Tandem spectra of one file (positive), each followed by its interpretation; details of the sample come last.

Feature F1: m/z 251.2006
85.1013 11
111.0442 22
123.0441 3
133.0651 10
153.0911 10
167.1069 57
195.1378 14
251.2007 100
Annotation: Ion formula C16H27O2+; adduct and structure open. Confidence 1.00. Elutes at 5.2 min.
Annotated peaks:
85.1013 C6H13+
111.0442 C6H7O2+
123.0441 C7H7O2+
133.0651 C9H9O+
153.0911 C9H13O2+ (loss of C7H14)
167.1069 C10H15O2+ (loss of C6H12)
195.1378 C12H19O2+ (loss of C4H8)
251.2007 C16H27O2+ (precursor)

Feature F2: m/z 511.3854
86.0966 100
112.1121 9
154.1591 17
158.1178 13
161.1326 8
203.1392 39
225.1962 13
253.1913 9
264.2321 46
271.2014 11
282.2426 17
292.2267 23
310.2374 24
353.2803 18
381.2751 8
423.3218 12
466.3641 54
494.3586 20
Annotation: Ion formula C27H51N4O5+; adduct and structure open. Confidence 0.99. Elutes at 5.2 min.
Annotated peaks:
86.0966 C5H12N+
112.1121 C7H14N+
154.1591 C10H20N+
158.1178 C8H16NO2+
161.1326 C12H17+
203.1392 C9H19N2O3+
225.1962 C13H25N2O+
253.1913 C14H25N2O2+
264.2321 C17H30NO+
271.2014 C14H27N2O3+
282.2426 C17H32NO2+
292.2267 C18H30NO2+
310.2374 C18H32NO3+
353.2803 C20H37N2O3+
381.2751 C21H37N2O4+
423.3218 C24H43N2O4+ (loss of C3H8N2O)
466.3641 C26H48N3O4+ (loss of CH3NO)
494.3586 C27H48N3O5+ (loss of NH3)

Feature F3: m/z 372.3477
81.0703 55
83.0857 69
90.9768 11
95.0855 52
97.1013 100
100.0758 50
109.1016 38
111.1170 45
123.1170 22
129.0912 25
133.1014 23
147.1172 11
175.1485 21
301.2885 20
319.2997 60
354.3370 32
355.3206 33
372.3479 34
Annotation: Ion formula C22H46NO3+; adduct and structure open. Confidence 1.00. Elutes at 5.3 min.
Annotated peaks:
81.0703 C6H9+
83.0857 C6H11+
95.0855 C7H11+
97.1013 C7H13+
100.0758 C5H10NO+
109.1016 C8H13+
111.1170 C8H15+
123.1170 C9H15+
129.0912 C7H13O2+
133.1014 C10H13+
147.1172 C11H15+
175.1485 C13H19+
301.2885 C22H37+ (loss of H9NO3)
319.2997 C22H39O+ (loss of 2 H2O + NH3)
354.3370 C22H44NO2+ (loss of H2O)
355.3206 C22H43O3+ (loss of NH3)
372.3479 C22H46NO3+ (precursor)

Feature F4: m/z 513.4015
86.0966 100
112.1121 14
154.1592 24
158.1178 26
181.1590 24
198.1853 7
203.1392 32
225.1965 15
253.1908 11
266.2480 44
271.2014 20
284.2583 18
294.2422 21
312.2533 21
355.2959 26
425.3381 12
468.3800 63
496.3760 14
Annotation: Likely formula C27H49N3O5 ([M+NH4]+, ion C27H53N4O5+). Class: Peptidomimetics. Confidence 0.99. Elutes at 5.3 min.
Annotated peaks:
86.0966 C5H12N+
112.1121 C7H14N+
154.1592 C10H20N+
158.1178 C8H16NO2+
181.1590 C12H21O+
198.1853 C12H24NO+
203.1392 C9H19N2O3+
225.1965 C13H25N2O+
253.1908 C14H25N2O2+
266.2480 C17H32NO+
271.2014 C14H27N2O3+
284.2583 C17H34NO2+
294.2422 C18H32NO2+
312.2533 C18H34NO3+
355.2959 C20H39N2O3+
425.3381 C24H45N2O4+ (loss of C3H8N2O)
468.3800 C26H50N3O4+ (loss of CH3NO)
496.3760 C27H50N3O5+ (loss of NH3)

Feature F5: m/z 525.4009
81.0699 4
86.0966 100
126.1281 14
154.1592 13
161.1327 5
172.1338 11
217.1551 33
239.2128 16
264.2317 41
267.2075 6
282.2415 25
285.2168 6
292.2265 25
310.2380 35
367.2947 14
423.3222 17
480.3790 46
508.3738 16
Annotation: Tentative composition C28H53N4O5+. Confidence 0.79. Elutes at 5.3 min.
Annotated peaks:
86.0966 C5H12N+
126.1281 C8H16N+
154.1592 C10H20N+
161.1327 C12H17+
172.1338 C9H18NO2+
217.1551 C10H21N2O3+
239.2128 C14H27N2O+
264.2317 C17H30NO+
267.2075 C15H27N2O2+
285.2168 C15H29N2O3+
292.2265 C18H30NO2+
310.2380 C18H32NO3+
367.2947 C21H39N2O3+
423.3222 C24H43N2O4+
480.3790 C27H50N3O4+ (loss of CH3NO)
508.3738 C28H50N3O5+ (loss of NH3)

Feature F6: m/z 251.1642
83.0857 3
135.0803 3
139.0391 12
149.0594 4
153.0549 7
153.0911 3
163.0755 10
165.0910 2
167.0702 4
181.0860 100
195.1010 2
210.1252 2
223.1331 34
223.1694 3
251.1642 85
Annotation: Ion formula C15H23O3+; adduct and structure open. Confidence 0.99. Elutes at 5.4 min.
Annotated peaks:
139.0391 C7H7O3+
153.0549 C8H9O3+ (loss of C7H14)
163.0755 C10H11O2+ (loss of C5H12O)
167.0702 C9H11O3+ (loss of C6H12)
181.0860 C10H13O3+ (loss of C5H10)
223.1331 C13H19O3+ (loss of C2H4)
251.1642 C15H23O3+ (precursor)

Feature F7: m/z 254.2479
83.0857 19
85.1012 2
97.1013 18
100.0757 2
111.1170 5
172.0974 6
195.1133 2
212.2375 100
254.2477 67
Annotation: Ion formula C16H32NO+; adduct and structure open. Class: Carboxylic acids and derivatives. Confidence 0.99. Elutes at 5.4 min.
Annotated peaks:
83.0857 C6H11+
97.1013 C7H13+
111.1170 C8H15+
212.2375 C14H30N+ (loss of C2H2O)
254.2477 C16H32NO+ (precursor)

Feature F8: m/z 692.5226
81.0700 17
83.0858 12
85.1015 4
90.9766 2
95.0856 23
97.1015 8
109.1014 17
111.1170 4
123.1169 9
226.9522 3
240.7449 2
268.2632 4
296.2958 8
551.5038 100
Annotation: PE 32:0, C37H74NO8P, [M+H]+; phosphatidylethanolamine by its class-specific fragments. Only the total of carbons and double bonds is known. Elutes at 5.5 min.
Annotated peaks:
81.0700 C6H9+
83.0858 C6H11+
85.1015 C6H13+
95.0856 C7H11+
97.1015 C7H13+
109.1014 C8H13+
123.1169 C9H15+
296.2958 C19H38NO+
551.5038 C35H67O4+

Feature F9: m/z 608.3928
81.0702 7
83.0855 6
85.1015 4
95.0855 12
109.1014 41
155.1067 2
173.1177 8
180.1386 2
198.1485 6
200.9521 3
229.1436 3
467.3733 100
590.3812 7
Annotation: Ion formula C30H59NO9P+; adduct and structure open. Confidence 0.99. Elutes at 5.5 min.
Annotated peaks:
81.0702 C6H9+
83.0855 C6H11+
95.0855 C7H11+
109.1014 C8H13+
173.1177 C9H17O3+
198.1485 C11H20NO2+
467.3733 C28H51O5+
590.3812 C30H57NO8P+ (loss of H2O)

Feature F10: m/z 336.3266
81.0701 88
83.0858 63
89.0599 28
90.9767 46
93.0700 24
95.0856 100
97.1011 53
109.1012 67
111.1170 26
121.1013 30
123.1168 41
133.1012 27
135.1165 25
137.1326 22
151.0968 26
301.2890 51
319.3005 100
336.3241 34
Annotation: Likely formula C22H41NO ([M+H]+, ion C22H42NO+). Confidence 0.93. Elutes at 5.5 min.
Annotated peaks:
81.0701 C6H9+
83.0858 C6H11+
93.0700 C7H9+
95.0856 C7H11+
97.1011 C7H13+
109.1012 C8H13+
111.1170 C8H15+
121.1013 C9H13+
123.1168 C9H15+
133.1012 C10H13+
135.1165 C10H15+
137.1326 C10H17+
301.2890 C22H37+ (loss of H2O + NH3)
319.3005 C22H39O+ (loss of NH3)
336.3241 C22H42NO+ (precursor)

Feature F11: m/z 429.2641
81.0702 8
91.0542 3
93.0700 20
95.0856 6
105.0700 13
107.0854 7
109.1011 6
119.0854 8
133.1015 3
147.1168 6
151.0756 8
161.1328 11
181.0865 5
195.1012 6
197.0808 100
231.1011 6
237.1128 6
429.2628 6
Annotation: Ion formula C26H37O5+; adduct and structure open. Class: Prenol lipids. Confidence 0.94. Elutes at 5.6 min.
Annotated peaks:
81.0702 C6H9+
93.0700 C7H9+
95.0856 C7H11+
105.0700 C8H9+
107.0854 C8H11+
109.1011 C8H13+
119.0854 C9H11+
147.1168 C11H15+
151.0756 C9H11O2+
161.1328 C12H17+
181.0865 C10H13O3+
195.1012 C11H15O3+
197.0808 C10H13O4+
231.1011 C14H15O3+
237.1128 C13H17O4+
429.2628 C26H37O5+ (precursor)

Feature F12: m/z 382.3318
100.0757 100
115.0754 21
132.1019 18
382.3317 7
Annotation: Ion formula C23H44NO3+; adduct and structure open. Confidence 0.99. Elutes at 5.7 min.
Annotated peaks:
100.0757 C5H10NO+
115.0754 C6H11O2+
132.1019 C6H14NO2+
382.3317 C23H44NO3+ (precursor)

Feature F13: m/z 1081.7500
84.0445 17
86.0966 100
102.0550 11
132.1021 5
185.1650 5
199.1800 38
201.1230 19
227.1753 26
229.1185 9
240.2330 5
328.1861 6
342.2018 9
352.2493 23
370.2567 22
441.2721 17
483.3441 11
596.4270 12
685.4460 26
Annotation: Likely formula C55H97N7O13 ([M+NH4]+, ion C55H101N8O13+). Class: Peptidomimetics. Confidence 0.95. Elutes at 5.8 min.
Annotated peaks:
84.0445 C4H6NO+
86.0966 C5H12N+
102.0550 C4H8NO2+
132.1021 C6H14NO2+
185.1650 C10H21N2O+
199.1800 C11H23N2O+
201.1230 C9H17N2O3+
227.1753 C12H23N2O2+
229.1185 C10H17N2O4+
240.2330 C15H30NO+
328.1861 C15H26N3O5+
342.2018 C16H28N3O5+
370.2567 C16H32N7O3+
685.4460 C28H61N8O11+

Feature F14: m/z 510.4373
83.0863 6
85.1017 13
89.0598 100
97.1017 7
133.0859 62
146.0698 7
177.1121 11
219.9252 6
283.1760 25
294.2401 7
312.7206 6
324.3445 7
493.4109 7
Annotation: Likely formula C27H56O7 ([M+NH4]+, ion C27H60NO7+). Confidence 0.96. Elutes at 5.8 min.
Candidates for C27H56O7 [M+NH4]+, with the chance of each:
50% CCCCCCCCCCCCCCCOCCOCCOCCOCCOCCOCCO
50% not listed
Annotated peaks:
83.0863 C6H11+
85.1017 C6H13+
97.1017 C7H13+
283.1760 C12H27O7+
493.4109 C27H57O7+ (loss of NH3)

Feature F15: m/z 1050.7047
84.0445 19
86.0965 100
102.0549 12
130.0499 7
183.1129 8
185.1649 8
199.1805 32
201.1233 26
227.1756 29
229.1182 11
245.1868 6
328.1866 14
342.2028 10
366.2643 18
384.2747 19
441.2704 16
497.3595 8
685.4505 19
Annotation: Likely formula C54H95N7O13 ([M+H]+, ion C54H96N7O13+). Class: Peptidomimetics. Confidence 0.94. Elutes at 5.8 min.
Candidates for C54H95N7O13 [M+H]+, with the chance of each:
15% Surfactin D, CC(C)CCCCCCCCCCC1CC(=O)NC(CCC(=O)O)C(=O)NC(CC(C)C)C(=O)NC(CC(C)C)C(=O)NC(C(C)C)C(=O)NC(CC(=O)O)C(=O)NC(CC(C)C)C(=O)NC(CC(C)C)C(=O)O1
14% CCCCCCCCCCCCCC1CC(=O)NC(CCC(=O)O)C(=O)NC(CC(C)C)C(=O)NC(CC(C)C)C(=O)NC(C(C)C)C(=O)NC(CC(=O)O)C(=O)NC(CC(C)C)C(=O)NC(CC(C)C)C(=O)O1 (in silico)
4% CCC(C)C1NC(=O)C(CC(C)C)NC(=O)C(CC(=O)O)NC(=O)C(C(C)C)NC(=O)C(CC(C)C)NC(=O)C(CC(C)C)NC(=O)C(CCC(=O)O)NC(=O)CC(CCCCCCCCCCC(C)C)OC1=O (in silico)
67% not listed
Annotated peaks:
84.0445 C4H6NO+
86.0965 C5H12N+
102.0549 C4H8NO2+
130.0499 C5H8NO3+
183.1129 C9H15N2O2+
185.1649 C10H21N2O+
199.1805 C11H23N2O+
201.1233 C9H17N2O3+
227.1756 C12H23N2O2+
229.1182 C10H17N2O4+
245.1868 C12H25N2O3+
328.1866 C15H26N3O5+

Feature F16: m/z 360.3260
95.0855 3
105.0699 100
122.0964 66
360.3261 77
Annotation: Likely formula C24H41NO ([M+H]+, ion C24H42NO+). Class: Fatty Acyls. Confidence 1.00. Elutes at 5.9 min.
Candidates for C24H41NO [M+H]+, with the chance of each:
30% C16 0 N-Acyl 2-phenylethylamine, CCCCCCCCCCCCCCCC(=O)NCCc1ccccc1
70% not listed
Annotated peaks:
105.0699 C8H9+
122.0964 C8H12N+
360.3261 C24H42NO+ (precursor)

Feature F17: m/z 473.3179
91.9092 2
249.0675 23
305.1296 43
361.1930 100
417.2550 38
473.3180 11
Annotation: Likely formula C29H45O3P ([M+H]+, ion C29H46O3P+). Class: Benzene and substituted derivatives. Confidence 0.92. Elutes at 6.0 min.
Candidates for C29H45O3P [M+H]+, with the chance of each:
25% CC(C)(C)c1ccc(OP(C)(=O)Oc2ccc(C(C)(C)C)cc2C(C)(C)C)c(C(C)(C)C)c1
14% bis(2,4-ditert-butylphenyl) methyl phosphite, COP(Oc1ccc(C(C)(C)C)cc1C(C)(C)C)Oc1ccc(C(C)(C)C)cc1C(C)(C)C
11% Cc1cc(C(C)(C)C)c(OP(O)Oc2ccc(C(C)(C)C)cc2C(C)(C)C)c(C(C)(C)C)c1
50% not listed
Annotated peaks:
249.0675 C13H14O3P+
305.1296 C17H22O3P+
361.1930 C21H30O3P+
417.2550 C25H38O3P+ (loss of C4H8)
473.3180 C29H46O3P+ (precursor)

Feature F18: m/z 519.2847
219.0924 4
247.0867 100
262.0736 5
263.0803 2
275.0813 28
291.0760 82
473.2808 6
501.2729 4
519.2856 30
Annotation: Likely formula C31H38N2O5 ([M+H]+, ion C31H39N2O5+). Confidence 0.80. Elutes at 6.0 min.
Annotated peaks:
219.0924 C15H11N2+
247.0867 C16H11N2O+
275.0813 C17H11N2O2+
291.0760 C17H11N2O3+
473.2808 C30H37N2O3+ (loss of CH2O2)
519.2856 C31H39N2O5+ (precursor)

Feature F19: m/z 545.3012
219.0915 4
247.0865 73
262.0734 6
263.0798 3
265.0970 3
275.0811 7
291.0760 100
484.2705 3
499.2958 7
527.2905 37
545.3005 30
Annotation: Tentative composition C33H41N2O5+. Confidence 0.77. Elutes at 6.0 min.
Annotated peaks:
219.0915 C15H11N2+
247.0865 C16H11N2O+
275.0811 C17H11N2O2+
291.0760 C17H11N2O3+
499.2958 C32H39N2O3+ (loss of CH2O2)
527.2905 C33H39N2O4+ (loss of H2O)
545.3005 C33H41N2O5+ (precursor)

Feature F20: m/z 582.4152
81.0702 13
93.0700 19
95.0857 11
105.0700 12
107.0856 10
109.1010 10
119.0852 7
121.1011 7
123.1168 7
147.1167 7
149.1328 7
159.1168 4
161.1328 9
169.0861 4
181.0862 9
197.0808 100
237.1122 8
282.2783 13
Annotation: Precursor ion composition C36H56NO5+; no structure assigned. Elutes at 6.0 min.
Annotated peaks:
81.0702 C6H9+
93.0700 C7H9+
95.0857 C7H11+
105.0700 C8H9+
107.0856 C8H11+
109.1010 C8H13+
119.0852 C9H11+
121.1011 C9H13+
123.1168 C9H15+
147.1167 C11H15+
149.1328 C11H17+
159.1168 C12H15+
161.1328 C12H17+
169.0861 C9H13O3+
181.0862 C10H13O3+
197.0808 C10H13O4+
237.1122 C13H17O4+

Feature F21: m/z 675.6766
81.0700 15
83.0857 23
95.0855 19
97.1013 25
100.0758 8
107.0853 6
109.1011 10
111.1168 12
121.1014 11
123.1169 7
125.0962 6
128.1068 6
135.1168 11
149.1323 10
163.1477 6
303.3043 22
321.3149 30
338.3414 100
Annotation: Ion formula C44H87N2O2+; adduct and structure open. Class: Fatty Acyls. Confidence 0.99. Elutes at 6.2 min.
Annotated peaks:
81.0700 C6H9+
83.0857 C6H11+
95.0855 C7H11+
97.1013 C7H13+
100.0758 C5H10NO+
107.0853 C8H11+
109.1011 C8H13+
111.1168 C8H15+
121.1014 C9H13+
123.1169 C9H15+
125.0962 C8H13O+
128.1068 C7H14NO+
135.1168 C10H15+
149.1323 C11H17+
163.1477 C12H19+
303.3043 C22H39+
321.3149 C22H41O+
338.3414 C22H44NO+

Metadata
Organism: Bacillus subtilis
Instrument: Q Exactive
Run details: genotype: wild type; time: 96 h; medium: LB agar
Project: Pseud Bac timecourse 2
MassIVE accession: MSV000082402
